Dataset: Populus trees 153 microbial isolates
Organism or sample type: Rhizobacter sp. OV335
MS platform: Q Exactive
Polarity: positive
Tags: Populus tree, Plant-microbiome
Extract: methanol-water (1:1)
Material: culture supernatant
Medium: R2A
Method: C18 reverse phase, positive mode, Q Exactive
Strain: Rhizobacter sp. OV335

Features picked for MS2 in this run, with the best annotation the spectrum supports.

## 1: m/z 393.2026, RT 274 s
**50-100%** 120.081 182.118 [C10H16NO2+] 216.102 [C13H14NO2+ (loss of C7H15NO4)] 228.123 [C11H18NO4+ (loss of C9H11NO2)] 262.108 [C14H16NO4+ (loss of C6H13NO2)]
**20-50%** 114.055 [C5H8NO2+] 200.128 [C10H18NO3+ (loss of C10H11NO3)] 234.113 [C13H16NO3+ (loss of C7H13NO3)] 244.097 [C14H14NO3+ (loss of C6H15NO3)]
**5-20%** 113.060 [C6H9O2+] 115.075 [C6H11O2+] 132.102 [C6H14NO2+] 144.066 [C6H10NO3+] 166.086 [C9H12NO2+] 217.105 229.127 235.108 [C12H15N2O3+ (loss of C8H14O3)] 263.111
**0-5%** 101.060 123.080 [C8H11O+] 212.128 [C11H18NO3+ (loss of C9H11NO3)] 233.165
Call: C20H29N2O6+; most likely C20H28N2O6 as [M+H]+. No structure assigned. Class: Carboxylic acids and derivatives.

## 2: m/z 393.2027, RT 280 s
**50-100%** 120.081 216.102 [C13H14NO2+ (loss of C7H15NO4)]
**20-50%** 182.118 [C10H16NO2+] 228.123 [C11H18NO4+ (loss of C9H11NO2)] 234.113 [C13H16NO3+ (loss of C7H13NO3)] 244.097 [C14H14NO3+ (loss of C6H15NO3)] 262.108 [C14H16NO4+ (loss of C6H13NO2)]
**5-20%** 114.055 [C5H8NO2+] 132.102 [C6H14NO2+] 166.086 [C9H12NO2+] 200.128 [C10H18NO3+ (loss of C10H11NO3)] 217.106
**0-5%** 113.060 121.084 123.081 144.066 158.097 183.121 229.127 235.117 258.149 263.111
Call: C20H29N2O6+; most likely C20H28N2O6 as [M+H]+. No structure assigned.

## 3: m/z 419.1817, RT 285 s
**50-100%** 120.081 166.087 [C9H12NO2+] 226.108 [C11H16NO4+ (loss of C10H11NO3)]
**20-50%** 198.092 [C13H12NO+] 401.208
**5-20%** 158.045 [C6H8NO4+] 164.107 [C10H14NO+] 173.060 [C11H9O2+] 180.102 [C10H14NO2+] 182.118 [C10H16NO2+] 208.097 [C11H14NO3+] 227.111 242.119 [C15H16NO2+ (loss of C6H11NO5)] 254.139 [C13H20NO4+ (loss of C8H7NO3)] 260.092 [C14H14NO4+ (loss of C7H13NO3)] 260.129 [C15H18NO3+ (loss of C6H9NO4)] 283.181 [C18H23N2O+ (loss of C3H4O6)] 288.124 [C16H18NO4+ (loss of C5H9NO3)] 373.176 [C20H25N2O5+ (loss of CH2O2)]
**0-5%** 116.071 [C5H10NO2+] 244.097 328.155 [C19H22NO4+ (loss of C2H5NO3)]
Call: C21H27N2O7+; most likely C21H26N2O7 as [M+H]+. No structure assigned.

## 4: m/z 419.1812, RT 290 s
**50-100%** 120.081 166.087 [C9H12NO2+] 198.092 [C13H12NO+] 226.108 [C11H16NO4+ (loss of C10H11NO3)] 260.092 [C14H14NO4+ (loss of C7H13NO3)] 401.208
**20-50%** 132.102 [C6H14NO2+] 214.086 [C13H12NO2+] 254.139 [C13H20NO4+ (loss of C8H7NO3)] 373.176 [C20H25N2O5+ (loss of CH2O2)]
**5-20%** 116.071 [C5H10NO2+] 164.107 [C10H14NO+] 180.102 [C10H14NO2+] 180.139 [C11H18NO+] 182.118 [C10H16NO2+] 208.097 [C11H14NO3+] 208.133 [C12H18NO2+] 216.102 [C13H14NO2+] 226.144 [C12H20NO3+ (loss of C9H7NO4)] 232.097 [C13H14NO3+ (loss of C8H13NO4)] 242.081 [C14H12NO3+ (loss of C7H15NO4)] 328.155 [C19H22NO4+ (loss of C2H5NO3)]
Call: Best ion formula, uncertain: C21H27N2O7+.

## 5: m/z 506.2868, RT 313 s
**50-100%** 120.081 262.108 [C14H16NO4+]
**20-50%** 234.113 [C13H16NO3+] 245.186 [C12H25N2O3+]
**5-20%** 216.102 [C13H14NO2+] 228.124 [C11H18NO4+] 244.097 [C14H14NO3+] 263.111 375.192 [C20H27N2O5+ (loss of C6H13NO2)]
**0-5%** 113.060 115.039 121.084 123.081 132.102 182.118 233.165 235.116 246.189 349.174 462.258 488.275
Call: C26H40N3O7+; most likely C26H39N3O7 as [M+H]+. No structure assigned.

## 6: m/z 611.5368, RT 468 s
**50-100%** 115.087 [C5H11N2O+] 351.301 [C21H39N2O2+]
**20-50%** 369.312 [C21H41N2O3+]
**5-20%** 237.222 [C16H29O+] 333.291 [C21H37N2O+] 352.285 [C21H38NO3+] 352.305 611.536 [C36H71N2O5+ precursor]
**0-5%** 109.101 116.071 [C5H10NO2+] 121.101 123.042 123.080 137.096 141.066 157.097 305.295 351.323 357.312 [C20H41N2O3+] 370.315 387.321 593.526
Call: C36H71N2O5+; most likely C36H70N2O5 as [M+H]+. No structure assigned.
Ranked candidates for C36H70N2O5 [M+H]+: CCCCCCCCCCCCCC(CC(=O)NC(CCCN)C(=O)O)OC(=O)CCCCCCCCCCCC(C)C (in silico) 0.08; CCCCCCCCCCCCCCC(=O)OC(CCCCCCCCCCCCC)CC(=O)NC(CCCN)C(=O)O (in silico) 0.03; CC(C)CCCCCCCCCCCC(=O)OC(CCCCCCCCCCC(C)C)CC(=O)NC(CCCN)C(=O)O (in silico) 0.03; none of these 0.86

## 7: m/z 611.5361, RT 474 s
**50-100%** 115.087 [C5H11N2O+] 351.301 [C21H39N2O2+]
**20-50%** 369.312 [C21H41N2O3+]
**5-20%** 237.221 [C16H29O+] 333.290 [C21H37N2O+] 352.285 [C21H38NO3+] 352.304 611.537 [C36H71N2O5+ precursor]
**0-5%** 116.071 [C5H10NO2+] 116.090 123.042 123.080 135.117 141.066 159.077 351.323 357.312 365.317 370.315 387.322
Call: C36H71N2O5+; most likely C36H70N2O5 as [M+H]+. No structure assigned. Class: Carboxylic acids and derivatives.
Ranked candidates for C36H70N2O5 [M+H]+: CCCCCCCCCCCCCC(CC(=O)NC(CCCN)C(=O)O)OC(=O)CCCCCCCCCCCC(C)C (in silico) 0.08; CCCCCCCCCCCCCCC(=O)OC(CCCCCCCCCCCCC)CC(=O)NC(CCCN)C(=O)O (in silico) 0.03; CC(C)CCCCCCCCCCCC(=O)OC(CCCCCCCCCCC(C)C)CC(=O)NC(CCCN)C(=O)O (in silico) 0.03; none of these 0.86

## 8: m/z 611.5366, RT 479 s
**50-100%** 115.087 [C5H11N2O+] 351.301 [C21H39N2O2+]
**20-50%** 369.312 [C21H41N2O3+]
**5-20%** 333.290 [C21H37N2O+] 352.285 [C21H38NO3+] 352.305 357.312 [C20H41N2O3+] 611.536 [C36H71N2O5+ precursor]
**0-5%** 116.071 116.090 123.042 123.080 133.097 141.066 [C6H9N2O2+] 237.221 [C16H29O+] 305.296 309.290 370.316 387.322 593.525
Call: C36H71N2O5+; most likely C36H70N2O5 as [M+H]+. No structure assigned. Class: Carboxylic acids and derivatives.
Ranked candidates for C36H70N2O5 [M+H]+: CCCCCCCCCCCCCC(CC(=O)NC(CCCN)C(=O)O)OC(=O)CCCCCCCCCCCC(C)C (in silico) 0.08; CCCCCCCCCCCCCCC(=O)OC(CCCCCCCCCCCCC)CC(=O)NC(CCCN)C(=O)O (in silico) 0.03; CC(C)CCCCCCCCCCCC(=O)OC(CCCCCCCCCCC(C)C)CC(=O)NC(CCCN)C(=O)O (in silico) 0.03; none of these 0.86

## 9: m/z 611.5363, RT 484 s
**50-100%** 115.087 [C5H11N2O+] 351.301 [C21H39N2O2+]
**20-50%** 369.312 [C21H41N2O3+]
**5-20%** 237.222 [C16H29O+] 333.291 [C21H37N2O+] 352.285 [C21H38NO3+] 352.305 357.312 [C20H41N2O3+] 611.536 [C36H71N2O5+ precursor]
**0-5%** 116.071 133.097 141.066 157.097 309.291 370.315 387.323 [C21H43N2O4+] 593.528
Call: C36H71N2O5+; most likely C36H70N2O5 as [M+H]+. No structure assigned.
Ranked candidates for C36H70N2O5 [M+H]+: CCCCCCCCCCCCCC(CC(=O)NC(CCCN)C(=O)O)OC(=O)CCCCCCCCCCCC(C)C (in silico) 0.08; CCCCCCCCCCCCCCC(=O)OC(CCCCCCCCCCCCC)CC(=O)NC(CCCN)C(=O)O (in silico) 0.03; CC(C)CCCCCCCCCCCC(=O)OC(CCCCCCCCCCC(C)C)CC(=O)NC(CCCN)C(=O)O (in silico) 0.03; none of these 0.86

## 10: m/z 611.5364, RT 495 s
**50-100%** 115.087 [C5H11N2O+] 351.301 [C21H39N2O2+]
**20-50%** 369.312 [C21H41N2O3+]
**5-20%** 133.086 333.290 [C21H37N2O+] 352.285 [C21H38NO3+] 352.304 357.311 [C20H41N2O3+] 611.537 [C36H71N2O5+ precursor]
**0-5%** 116.090 123.042 123.080 133.097 141.066 237.221 [C16H29O+] 305.295 309.290 370.315 387.323 [C21H43N2O4+]
Call: C36H71N2O5+; most likely C36H70N2O5 as [M+H]+. No structure assigned. Class: Carboxylic acids and derivatives.
Ranked candidates for C36H70N2O5 [M+H]+: CCCCCCCCCCCCCC(CC(=O)NC(CCCN)C(=O)O)OC(=O)CCCCCCCCCCCC(C)C (in silico) 0.08; CCCCCCCCCCCCCCC(=O)OC(CCCCCCCCCCCCC)CC(=O)NC(CCCN)C(=O)O (in silico) 0.03; CC(C)CCCCCCCCCCCC(=O)OC(CCCCCCCCCCC(C)C)CC(=O)NC(CCCN)C(=O)O (in silico) 0.03; none of these 0.86

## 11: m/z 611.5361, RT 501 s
**50-100%** 115.087 [C5H11N2O+] 351.301 [C21H39N2O2+]
**20-50%** 369.312 [C21H41N2O3+]
**5-20%** 237.221 [C16H29O+] 333.291 [C21H37N2O+] 352.284 [C21H38NO3+] 352.304 357.311 [C20H41N2O3+] 611.535 [C36H71N2O5+ precursor]
**0-5%** 113.060 116.071 116.090 123.042 123.080 141.066 157.098 159.077 305.296 309.290 370.315 387.322 [C21H43N2O4+] 593.525
Call: C36H71N2O5+; most likely C36H70N2O5 as [M+H]+. No structure assigned. Class: Carboxylic acids and derivatives.
Ranked candidates for C36H70N2O5 [M+H]+: CCCCCCCCCCCCCC(CC(=O)NC(CCCN)C(=O)O)OC(=O)CCCCCCCCCCCC(C)C (in silico) 0.08; CCCCCCCCCCCCCCC(=O)OC(CCCCCCCCCCCCC)CC(=O)NC(CCCN)C(=O)O (in silico) 0.03; CC(C)CCCCCCCCCCCC(=O)OC(CCCCCCCCCCC(C)C)CC(=O)NC(CCCN)C(=O)O (in silico) 0.03; none of these 0.86

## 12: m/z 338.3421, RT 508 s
**50-100%** 338.342 [C22H44NO+ precursor]
**20-50%** 109.101 [C8H13+] 111.117 [C8H15+] 121.101 [C9H13+] 123.117 [C9H15+] 128.107 [C7H14NO+] 135.117 [C10H15+] 149.133 [C11H17+ (loss of C11H27NO)] 163.148 [C12H19+ (loss of C10H25NO)] 209.079 303.305 [C22H39+ (loss of H2O + NH3)] 321.316 [C22H41O+ (loss of NH3)]
**5-20%** 100.076 [C5H10NO+] 107.086 [C8H11+] 111.080 114.091 [C6H12NO+] 123.080 137.057 137.133 [C10H17+] 205.195 297.132 298.311
Call: [M+H]+ of C22H43NO. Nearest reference: FA 22:1 amide; the fit is partial.

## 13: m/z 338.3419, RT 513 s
**50-100%** 303.305 [C22H39+ (loss of H2O + NH3)] 338.342 [C22H44NO+ precursor]
**20-50%** 109.101 [C8H13+] 111.117 [C8H15+] 121.101 [C9H13+] 123.117 [C9H15+] 135.117 [C10H15+] 149.133 [C11H17+ (loss of C11H27NO)] 298.311 321.315 [C22H41O+ (loss of NH3)]
**5-20%** 100.076 [C5H10NO+] 107.085 [C8H11+] 111.080 114.091 [C6H12NO+] 123.042 125.096 [C8H13O+] 125.132 139.112 [C9H15O+ (loss of C13H29N)] 163.148 [C12H19+ (loss of C10H25NO)] 177.164 [C13H21+ (loss of C9H23NO)] 209.079 304.309
Call: Level 3: C22H43NO | [M+H]+ | FA 22:1 amide or isomer. Double-bond position and branching are not determined.

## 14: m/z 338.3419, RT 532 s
**50-100%** 303.305 [C22H39+ (loss of H2O + NH3)] 321.316 [C22H41O+ (loss of NH3)] 338.342 [C22H44NO+ precursor]
**20-50%** 109.101 [C8H13+] 111.117 [C8H15+] 114.092 [C6H12NO+] 121.101 [C9H13+] 135.117 [C10H15+] 149.133 [C11H17+ (loss of C11H27NO)]
**5-20%** 100.076 107.086 111.081 123.117 [C9H15+] 125.096 125.133 [C9H17+] 128.107 [C7H14NO+] 139.112 [C9H15O+ (loss of C13H29N)] 142.123 [C8H16NO+ (loss of C14H28)] 156.139 [C9H18NO+ (loss of C13H26)] 163.148 [C12H19+ (loss of C10H25NO)] 177.164 [C13H21+ (loss of C9H23NO)] 304.308
Call: C22H43NO, seen as [M+H]+: FA 22:1 amide.

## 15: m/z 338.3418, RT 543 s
**50-100%** 303.305 [C22H39+ (loss of H2O + NH3)] 321.316 [C22H41O+ (loss of NH3)] 338.342 [C22H44NO+ precursor]
**20-50%** 109.101 [C8H13+] 111.117 [C8H15+] 121.101 [C9H13+] 123.117 [C9H15+] 135.117 [C10H15+] 149.133 [C11H17+ (loss of C11H27NO)]
**5-20%** 111.081 114.091 [C6H12NO+] 125.096 [C8H13O+] 125.133 128.107 [C7H14NO+] 137.133 [C10H17+] 139.112 [C9H15O+ (loss of C13H29N)] 153.127 [C10H17O+ (loss of C12H27N)] 163.148 [C12H19+ (loss of C10H25NO)] 167.143 [C11H19O+ (loss of C11H25N)] 170.154 [C10H20NO+ (loss of C12H24)] 209.078 304.309
Call: Level 3: C22H43NO | [M+H]+ | FA 22:1 amide or isomer.
